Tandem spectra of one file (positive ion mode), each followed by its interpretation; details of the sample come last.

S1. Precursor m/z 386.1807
m/z 351.1438 100% C18H23O7+ (loss of H2O + NH3); 333.1329 60% C18H21O6+ (loss of 2 H2O + NH3); 305.1382 53% C17H21O5+ (loss of CH7NO3); 369.1550 47% C18H25O8+ (loss of NH3); 287.1279 34% C17H19O4+ (loss of CH9NO4); 323.1492 30% C17H23O6+ (loss of CH5NO2); 259.1330 27% C16H19O3+; 333.1701 21%; 277.1431 21% C16H21O4+; 351.1817 20%; 241.1247 18%; 315.1591 17%; 315.1222 17% C18H19O5+ (loss of H9NO3); 245.1171 16% C15H17O3+; 291.1229 15% C16H19O5+ (loss of C2H9NO3); 305.1743 15%; 309.1335 14% C16H21O6+ (loss of C2H7NO2); 287.1635 13%; 231.1388 13% C15H19O2+; 305.1022 13% C16H17O6+ (loss of C2H11NO2); 227.1071 12% C15H15O2+; 243.1380 12% C16H19O2+.
Call: Likely formula C18H24O8 ([M+NH4]+, ion C18H28NO8+). Observed at 5.2 min.

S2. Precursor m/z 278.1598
m/z 261.1331 100% C12H21O6+ (loss of NH3); 155.0701 63%; 173.0807 37% C8H13O4+; 111.0440 9% C6H7O2+; 217.1069 7% C10H17O5+ (loss of C2H7NO); 89.0597 4%; 83.0492 3%; 129.0544 2%; 127.0752 2%.
Call: Ion formula C12H24NO6+; adduct and structure open. Observed at 5.1 min.

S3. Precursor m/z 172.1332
m/z 95.0856 100% C7H11+ (loss of C2H7NO2); 123.0805 41% C8H11O+ (loss of CH7NO); 172.1333 24% C9H18NO2+ (precursor); 81.0701 22% C6H9+ (loss of C3H9NO2); 140.1070 16% C8H14NO+ (loss of CH4O); 98.0965 10% C6H12N+ (loss of C3H6O2); 79.0545 6% C6H7+ (loss of C3H11NO2); 120.0809 4% C8H10N+ (loss of CH8O2); 130.0651 4%; 105.0699 4%; 97.1012 3%; 122.0965 3%; 109.1012 3%; 148.9771 3%; 130.9665 2%; 93.0701 2%.
Call: Ion formula C9H18NO2+; adduct and structure open. Observed at 4.9 min.

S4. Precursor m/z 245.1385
m/z 125.0962 100% C8H13O+; 245.1387 87% C12H21O5+ (precursor); 97.1013 83% C7H13+; 189.1122 76% C9H17O4+ (loss of C3H4O); 227.1279 50%; 171.1017 33% C9H15O3+ (loss of C3H6O2); 107.0856 23% C8H11+; 83.0857 19% C6H11+; 135.0804 11% C9H11O+; 153.0912 10% C9H13O2+ (loss of C3H8O3); 79.0545 9% C6H7+; 81.0701 8% C6H9+; 93.0701 7% C7H9+; 143.1066 6%; 182.1175 6%; 111.0805 4% C7H11O+; 109.1013 4% C8H13+; 207.0990 3%; 83.0494 3%; 117.0699 2%; 85.0650 2%.
Call: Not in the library, but it fragments like Diethyl 2-methyl-3-oxosuccinate (CCOC(=O)C(=O)C(C)C(=O)OCC) offset by +42.0470 = +C3H6. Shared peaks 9, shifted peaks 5. Ion C12H21O5+, neutral C12H20O5. The scaffold is a hypothesis. Observed at 5.1 min.

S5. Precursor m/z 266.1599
m/z 217.1073 100% C10H17O5+ (loss of CH7NO); 111.0441 81% C6H7O2+; 143.0704 67% C7H11O3+; 161.0810 61% C7H13O4+; 187.0966 56% C9H15O4+ (loss of C2H9NO2); 115.0754 48% C6H11O2+; 155.0704 34% C8H11O3+; 173.0810 32% C8H13O4+ (loss of C3H11NO2); 129.0547 28% C6H9O3+; 249.1334 19% C11H21O6+ (loss of NH3); 83.0493 12% C5H7O+; 97.0649 9% C6H9O+; 199.0966 6% C10H15O4+ (loss of CH9NO2); 101.0599 3%.
Call: Likely formula C11H20O6 ([M+NH4]+, ion C11H24NO6+). Observed at 5.0 min.
Ranked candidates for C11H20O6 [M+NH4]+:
  6-O-[2-(2-hydroxyethoxy)ethyl] 1-O-methyl hexanedioate, COC(=O)CCCCC(=O)OCCOCCO (in silico) (15%)
  O=C(O)CCCCCC(=O)OCCOCCO (in silico) (3%)
  none of these (82%)

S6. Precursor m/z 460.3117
m/z 89.0599 100% C4H9O2+; 133.0860 98% C6H13O3+; 143.1068 42% C8H15O2+; 99.0806 39% C6H11O+; 443.2858 36% C20H43O10+ (loss of NH3); 81.0701 27% C6H9+; 87.0443 22% C4H7O2+; 187.1328 13% C10H19O3+; 231.1602 10% C12H23O4+; 151.0965 10% C6H15O4+; 293.1954 10%; 177.1126 9% C8H17O4+; 425.1826 8%; 361.1273 8%; 337.2238 7%; 407.1712 7%; 195.1230 7% C8H19O5+; 425.1403 7%; 379.1382 6%; 407.1327 6%; 361.1664 6%; 389.1617 5%.
Call: Likely formula C20H42O10 ([M+NH4]+, ion C20H46NO10+). Class: Organooxygen compounds. Observed at 5.0 min.

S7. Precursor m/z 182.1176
m/z 109.1013 100% C8H13+ (loss of C2H3NO2); 137.0962 89% C9H13O+ (loss of CH3NO); 119.0856 86% C9H11+ (loss of CH5NO2); 182.1176 81% C10H16NO2+ (precursor); 95.0856 53% C7H11+ (loss of C3H5NO2); 136.1122 39% C9H14N+ (loss of CH2O2); 165.0912 37% C10H13O2+ (loss of NH3); 164.1070 36% C10H14NO+ (loss of H2O); 91.0543 25% C7H7+ (loss of C3H9NO2); 147.0806 24% C10H11O+ (loss of H2O + NH3); 154.1227 20% C9H16NO+ (loss of CO); 93.0699 20% C7H9+ (loss of C3H7NO2); 81.0701 10% C6H9+; 123.0806 10% C8H11O+ (loss of C2H5NO); 112.9669 9%; 134.0965 8% C9H12N+ (loss of CH4O2); 98.0601 7% C5H8NO+ (loss of C5H8O); 79.0546 7% C6H7+; 86.0602 6% C4H8NO+ (loss of C6H8O); 94.0654 6% C6H8N+ (loss of C4H8O2); 105.0698 5% C8H9+ (loss of C2H7NO2); 164.0700 5%.
Call: Ion formula C10H16NO2+; adduct and structure open. Observed at 5.1 min.

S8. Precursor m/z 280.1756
m/z 227.1280 100% C12H19O4+ (loss of 2 H2O + NH3); 245.1385 88% C12H21O5+ (loss of H2O + NH3); 263.1391 53%; 189.1122 45% C9H17O4+ (loss of C3H9NO2); 125.0962 40% C8H13O+; 97.1013 26% C7H13+; 101.0597 23% C5H9O2+; 171.1018 21% C9H15O3+; 157.0752 13%; 155.0704 11%; 175.0861 10%; 113.0596 9% C6H9O2+; 107.0857 9% C8H11+; 234.1134 7%; 156.0738 6%; 83.0858 6% C6H11+; 262.1440 6%; 201.1121 5% C10H17O4+ (loss of C2H9NO2); 173.0809 5%; 135.0807 5% C9H11O+; 239.0890 4%; 262.1088 4%.
Call: Likely formula C12H22O6 ([M+NH4]+, ion C12H26NO6+). Observed at 5.1 min.

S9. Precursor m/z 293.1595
m/z 187.0967 100% C9H15O4+; 155.0704 54% C8H11O3+; 111.0441 22% C6H7O2+; 261.1330 21% C12H21O6+ (loss of CH4O); 115.0755 14% C6H11O2+; 173.0809 12% C8H13O4+; 129.0547 11% C6H9O3+; 143.0705 8% C7H11O3+; 135.0802 6% C9H11O+; 161.0811 6% C7H13O4+; 93.0701 6% C7H9+; 99.0441 6% C5H7O2+; 83.0494 5% C5H7O+; 275.1321 5%; 159.1176 5% C12H15+; 243.1142 5%; 109.0646 5% C7H9O+; 257.1532 4%; 229.1232 4%; 173.0964 4% C12H13O+; 89.0596 4% C4H9O2+; 131.0855 4% C10H11+.
Call: Likely formula C13H24O7 ([M+H]+, ion C13H25O7+). Observed at 5.3 min.

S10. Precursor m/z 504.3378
m/z 89.0598 100% C4H9O2+; 133.0860 74% C6H13O3+; 99.0805 50% C6H11O+; 487.3111 36% C22H47O11+ (loss of NH3); 143.1067 32% C8H15O2+; 187.1329 24% C10H19O3+; 87.0442 23% C4H7O2+; 81.0701 22% C6H9+; 177.1122 16% C8H17O4+; 239.1493 11% C10H23O6+; 249.1699 7% C12H25O5+; 231.1593 5% C12H23O4+; 131.0704 5% C6H11O3+; 195.1230 5% C8H19O5+; 83.0859 5% C6H11+; 107.0703 4% C4H11O3+; 381.2486 3%; 399.2596 3%; 451.1598 3%; 79.0544 3%; 99.0439 3%; 221.1384 3%.
Call: Likely formula C22H46O11 ([M+NH4]+, ion C22H50NO11+). Class: Organooxygen compounds. Observed at 5.2 min.

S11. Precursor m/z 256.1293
m/z 207.0766 100% C10H11N2O3+ (loss of CH7NO); 175.0504 82% C9H7N2O2+ (loss of C2H11NO2); 239.1034 37% C11H15N2O4+ (loss of NH3); 239.1278 6%; 221.1172 4%; 147.0554 3%; 161.0961 2%; 238.1451 2%; 175.1114 2%.
Call: Likely formula C11H14N2O4 ([M+NH4]+, ion C11H18N3O4+). Class: Benzene and substituted derivatives. Observed at 5.1 min.
Ranked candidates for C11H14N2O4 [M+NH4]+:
  Obtucarbamate A, COC(=O)Nc1ccc(C)c(NC(=O)OC)c1 (21%)
  Obtucarbamate B, COC(=O)Nc1cccc(NC(=O)OC)c1C (4%)
  none of these (75%)

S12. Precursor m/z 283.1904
m/z 283.1904 100% C16H27O4+ (precursor); 265.1799 97% C16H25O3+ (loss of H2O); 189.1274 38% C13H17O+ (loss of C3H10O3); 205.1588 29% C14H21O+ (loss of C2H6O3); 229.1589 27% C16H21O+ (loss of 3 H2O); 247.1694 23% C16H23O2+ (loss of 2 H2O); 219.1745 18% C15H23O+ (loss of CH2O2 + H2O); 173.0962 18%; 171.1169 18% C13H15+; 121.1012 12% C9H13+; 145.1012 10% C11H13+; 187.1482 10% C14H19+ (loss of C2H8O4); 201.1639 10% C15H21+ (loss of CH6O4); 211.1482 10% C16H19+ (loss of H8O4); 149.0961 10% C10H13O+; 163.1120 9% C11H15O+; 147.1168 8% C11H15+; 111.0804 8% C7H11O+; 177.1639 7% C13H21+; 93.0699 7% C7H9+; 95.0856 6% C7H11+; 187.1122 5% C13H15O+ (loss of C3H12O3).
Call: Likely formula C16H26O4 ([M+H]+, ion C16H27O4+). Observed at 5.2 min.

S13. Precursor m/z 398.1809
m/z 363.1445 100% C19H23O7+ (loss of H2O + NH3); 345.1335 66% C19H21O6+ (loss of 2 H2O + NH3); 381.1541 65% C19H25O8+ (loss of NH3); 317.1388 60% C18H21O5+ (loss of CH7NO3); 335.1496 45% C18H23O6+ (loss of CH5NO2); 299.1285 35% C18H19O4+ (loss of CH9NO4); 345.1706 34%; 271.1331 30% C17H19O3+; 99.0441 29% C5H7O2+; 289.1442 27% C17H21O4+; 363.1822 24%; 398.1800 23% C19H28NO8+ (precursor); 275.1284 20% C16H19O4+; 299.1646 19%; 317.1757 18%; 321.1343 17% C17H21O6+ (loss of C2H7NO2); 257.1171 17% C16H17O3+; 327.1590 17%; 335.1122 16% C17H19O7+ (loss of C2H9NO); 303.1245 15%; 363.1076 15%; 229.1227 14% C15H17O2+.
Call: Likely formula C19H24O8 ([M+NH4]+, ion C19H28NO8+). Observed at 5.1 min.

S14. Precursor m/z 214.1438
m/z 168.1385 100% C10H18NO+ (loss of CH2O2); 196.1333 87% C11H18NO2+ (loss of H2O); 182.1177 44% C10H16NO2+ (loss of CH4O); 197.1173 27% C11H17O3+ (loss of NH3); 164.1072 22% C10H14NO+ (loss of CH6O2); 86.0966 15% C5H12N+; 111.0442 11% C6H7O2+; 128.0707 10% C6H10NO2+ (loss of C5H10O); 179.1068 9% C11H15O2+ (loss of H2O + NH3); 112.0758 9% C6H10NO+; 214.1434 8% C11H20NO3+ (precursor); 140.0706 8% C7H10NO2+ (loss of C4H10O); 135.1169 5% C10H15+ (loss of CH5NO3); 100.0756 5% C5H10NO+; 178.1221 3%; 161.0960 3%; 114.0914 2%; 107.0859 2%; 133.1014 2%.
Call: Ion formula C11H20NO3+; adduct and structure open. Observed at 5.0 min.

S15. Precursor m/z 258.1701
m/z 98.0965 100%; 240.1596 19% C13H22NO3+ (loss of H2O); 181.0859 14% C10H13O3+ (loss of C3H11NO); 223.1332 13% C13H19O3+ (loss of H2O + NH3); 208.1335 12% C12H18NO2+ (loss of CH6O2); 212.1643 11% C12H22NO2+ (loss of CH2O2); 81.0702 11% C6H9+; 241.1078 10%; 135.0805 10% C9H11O+; 223.0969 9%; 205.1228 8% C13H17O2+ (loss of 2 H2O + NH3); 130.1228 8%; 241.1439 8% C13H21O4+ (loss of NH3); 163.0755 8% C10H11O2+ (loss of C3H13NO2); 93.0700 7% C7H9+; 226.1441 7% C12H20NO3+ (loss of CH4O); 195.1021 6% C11H15O3+ (loss of C2H9NO); 163.1122 5% C11H15O+ (loss of C2H9NO3); 139.0757 5% C8H11O2+; 109.0650 5% C7H9O+; 222.1502 4%; 111.0441 4% C6H7O2+.
Call: Ion formula C13H24NO4+; adduct and structure open. Observed at 5.2 min.

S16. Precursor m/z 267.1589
m/z 209.1172 100% C12H17O3+ (loss of C3H6O); 149.0962 85% C10H13O+; 267.1589 54% C15H23O4+ (precursor); 249.1477 52%; 231.1381 38% C15H19O2+ (loss of 2 H2O); 109.0649 34% C7H9O+; 189.1275 30% C13H17O+ (loss of C2H6O3); 101.0597 27% C5H9O2+; 99.0440 26% C5H7O2+; 107.0855 25% C8H11+; 167.1065 24% C10H15O2+; 123.0805 23% C8H11O+; 191.1068 22% C12H15O2+ (loss of C3H8O2); 95.0494 21% C6H7O+; 121.1012 18% C9H13+; 125.0597 17% C7H9O2+; 218.1109 16%; 207.1384 15% C13H19O2+ (loss of C2H4O2); 133.1010 14% C10H13+; 119.0856 13% C9H11+; 189.0911 13% C12H13O2+ (loss of C3H10O2); 203.1063 13% C13H15O2+ (loss of C2H8O2).
Call: Ion formula C15H23O4+; adduct and structure open. May be an in-source fragment. Observed at 5.2 min.

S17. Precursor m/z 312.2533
m/z 186.1489 100% C10H20NO2+; 276.2323 56% C18H30NO+ (loss of 2 H2O); 294.2427 49% C18H32NO2+ (loss of H2O); 312.2536 29% C18H34NO3+ (precursor); 168.1383 19% C10H18NO+; 103.0754 9% C5H11O2+; 295.1176 8%; 117.0911 8% C6H13O2+; 295.1544 7%; 138.0914 7% C8H12NO+; 295.2100 7%; 277.1428 5%; 277.1081 5%; 142.1226 4% C8H16NO+; 138.1282 4%; 294.1356 4%; 231.1380 3%; 231.1019 3%; 294.1737 3%; 249.1120 3%; 161.1175 3%; 259.0964 2%.
Call: Likely formula C18H33NO3 ([M+H]+, ion C18H34NO3+). Observed at 4.9 min.

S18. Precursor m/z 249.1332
m/z 111.0442 100% C6H7O2+; 115.0755 66% C6H11O2+; 143.0704 52% C7H11O3+; 217.1073 51% C10H17O5+ (loss of CH4O); 155.0704 47% C8H11O3+ (loss of C3H10O3); 161.0810 46% C7H13O4+ (loss of C4H8O2); 187.0966 44% C9H15O4+ (loss of C2H6O2); 129.0547 42% C6H9O3+; 173.0810 30% C8H13O4+ (loss of C3H8O2); 83.0493 19% C5H7O+; 97.0649 11% C6H9O+; 199.0968 5% C10H15O4+ (loss of CH6O2); 147.1167 5%; 149.0963 4%; 101.0598 4%; 121.1012 4%; 231.1369 3%; 89.0598 2%; 189.1278 2%; 203.1075 2%.
Call: Likely formula C11H20O6 ([M+H]+, ion C11H21O6+). Observed at 5.1 min.
Ranked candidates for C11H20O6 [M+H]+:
  6-O-[2-(2-hydroxyethoxy)ethyl] 1-O-methyl hexanedioate, COC(=O)CCCCC(=O)OCCOCCO (in silico) (13%)
  O=C(O)CCCCCC(=O)OCCOCCO (in silico) (4%)
  none of these (83%)

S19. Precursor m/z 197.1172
m/z 179.1068 100% C11H15O2+ (loss of H2O); 197.1172 100% C11H17O3+ (precursor); 135.1169 51% C10H15+ (loss of CH2O3); 133.1012 32% C10H13+ (loss of CH2O2 + H2O); 107.0856 30% C8H11+ (loss of C3H6O3); 161.0962 27% C11H13O+ (loss of 2 H2O); 93.0700 10% C7H9+; 119.0856 6% C9H11+ (loss of C2H6O3); 105.0699 6% C8H9+ (loss of C3H8O3); 137.0962 6% C9H13O+ (loss of C2H4O2); 109.1013 6% C8H13+ (loss of C3H4O3); 151.1119 5% C10H15O+ (loss of CH2O2); 95.0492 4% C6H7O+; 91.0542 4% C7H7+; 109.0648 4% C7H9O+ (loss of C4H8O2); 121.0648 3% C8H9O+ (loss of C3H8O2); 153.0910 3%; 137.0600 3% C8H9O2+ (loss of C3H8O); 123.0804 3% C8H11O+ (loss of C3H6O2); 95.0856 3% C7H11+.
Call: Putatively Loliolide (C11H16O3, [M+H]+): CC1(C)CC(O)CC2(C)OC(=O)C=C12. (Organoheterocyclic compounds / Benzofurans) Possibly an in-source product of S14. Observed at 5.1 min.

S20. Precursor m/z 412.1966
m/z 114.0914 100%; 377.1606 54% C20H25O7+ (loss of H2O + NH3); 359.1491 52% C20H23O6+ (loss of 2 H2O + NH3); 395.1755 42%; 99.0442 35% C5H7O2+; 331.1547 31% C19H23O5+ (loss of CH7NO3); 340.2594 28%; 210.1489 27% C12H20NO2+; 377.1218 26%; 313.1441 23% C19H21O4+ (loss of CH9NO4); 349.1653 22% C19H25O6+ (loss of CH5NO2); 395.1322 19%; 341.1391 18% C20H21O5+ (loss of H9NO3); 331.1176 18% C18H19O6+ (loss of C2H11NO2); 349.1280 16% C18H21O7+ (loss of C2H9NO); 209.1651 16%; 285.1494 16% C18H21O3+; 271.1333 14% C17H19O3+; 228.1606 14% C12H22NO3+; 412.2009 13% C20H30NO8+ (precursor); 303.1232 13% C17H19O5+; 313.1082 11% C18H17O5+ (loss of C2H13NO3).
Call: Ion formula C20H30NO8+; adduct and structure open. Observed at 5.2 min.

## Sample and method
Source given for the study: environmental samples
Acquired on: Q Exactive
Material: reef water dissolved organic matter
Setting: coral reef
Title: Moorea2021 Diel PearlJam Recharge
